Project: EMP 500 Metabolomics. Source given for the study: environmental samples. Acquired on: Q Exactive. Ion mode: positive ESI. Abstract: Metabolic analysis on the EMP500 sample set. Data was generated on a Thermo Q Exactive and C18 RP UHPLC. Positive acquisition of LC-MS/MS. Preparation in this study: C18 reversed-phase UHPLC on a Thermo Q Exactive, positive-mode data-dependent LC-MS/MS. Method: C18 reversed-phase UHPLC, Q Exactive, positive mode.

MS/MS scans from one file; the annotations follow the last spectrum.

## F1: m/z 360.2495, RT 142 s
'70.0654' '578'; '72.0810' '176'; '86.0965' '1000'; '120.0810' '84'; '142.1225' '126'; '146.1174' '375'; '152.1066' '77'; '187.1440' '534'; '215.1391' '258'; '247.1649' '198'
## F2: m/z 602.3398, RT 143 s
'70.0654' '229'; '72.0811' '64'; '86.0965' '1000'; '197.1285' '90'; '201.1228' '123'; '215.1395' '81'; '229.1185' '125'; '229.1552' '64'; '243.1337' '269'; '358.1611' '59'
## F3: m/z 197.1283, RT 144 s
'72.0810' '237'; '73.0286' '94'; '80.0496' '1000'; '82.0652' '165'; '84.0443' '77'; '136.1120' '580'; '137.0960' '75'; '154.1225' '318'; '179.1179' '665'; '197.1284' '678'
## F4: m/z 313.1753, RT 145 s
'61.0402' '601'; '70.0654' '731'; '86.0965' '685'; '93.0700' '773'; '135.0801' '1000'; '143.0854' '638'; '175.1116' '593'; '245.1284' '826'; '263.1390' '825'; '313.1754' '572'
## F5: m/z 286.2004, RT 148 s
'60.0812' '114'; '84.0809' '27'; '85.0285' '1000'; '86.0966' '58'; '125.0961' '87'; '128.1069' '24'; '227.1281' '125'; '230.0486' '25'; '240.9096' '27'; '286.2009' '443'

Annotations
F1 (360.2495): C17H34N3O5+; most likely C17H33N3O5 as [M+H]+. No structure assigned. Class: Polypeptides. Estimated probability 0.95.
Annotated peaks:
m/z 247.1649 C11H23N2O4+
m/z 215.1391 C10H19N2O3+
m/z 187.1440 C9H19N2O2+
m/z 152.1066 C9H14NO+
m/z 146.1174 C7H16NO2+
m/z 142.1225 C8H16NO+
m/z 120.0810 C8H10N+
m/z 86.0965 C5H12N+
m/z 72.0810 C4H10N+
m/z 70.0654 C4H8N+
F2 (602.3398): C27H48N5O10+; most likely C27H47N5O10 as [M+H]+. No structure assigned. Estimated probability 0.94.
Annotated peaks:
m/z 358.1611 C15H24N3O7+
m/z 243.1337 C11H19N2O4+
m/z 229.1552 C11H21N2O3+
m/z 229.1185 C10H17N2O4+
m/z 215.1395 C10H19N2O3+
m/z 201.1228 C9H17N2O3+
m/z 197.1285 C10H17N2O2+
m/z 86.0965 C5H12N+
m/z 72.0811 C4H10N+
m/z 70.0654 C4H8N+
F3 (197.1283): Composition C10H17N2O2+; not identified further. May be an in-source fragment. Estimated probability 0.99.
Annotated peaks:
m/z 197.1284 C10H17N2O2+ (precursor)
m/z 179.1179 C10H15N2O+ loss of H2O
m/z 154.1225 C9H16NO+ loss of HNCO
m/z 137.0960 C9H13O+ loss of CH4N2O
m/z 136.1120 C9H14N+ loss of CH3NO2
m/z 84.0443 C4H6NO+
m/z 82.0652 C5H8N+
m/z 80.0496 C5H6N+
m/z 73.0286 C3H5O2+
m/z 72.0810 C4H10N+
F4 (313.1753): Ion formula probably C15H25N2O5+. Estimated probability 0.53.
Annotated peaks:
m/z 313.1754 C15H25N2O5+ (precursor)
m/z 263.1390 C14H19N2O3+ loss of CH6O2
m/z 245.1284 C14H17N2O2+ loss of CH8O3
m/z 175.1116 C12H15O+
m/z 143.0854 C11H11+
m/z 135.0801 C9H11O+
m/z 93.0700 C7H9+
m/z 86.0965 C5H12N+
m/z 70.0654 C4H8N+
F5 (286.2004): Composition C15H28NO4+; not identified further. Estimated probability 1.00.
Annotated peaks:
m/z 286.2009 C15H28NO4+ (precursor)
m/z 227.1281 C12H19O4+ loss of C3H9N
m/z 125.0961 C8H13O+
m/z 86.0966 C5H12N+
m/z 85.0285 C4H5O2+
m/z 60.0812 C3H10N+
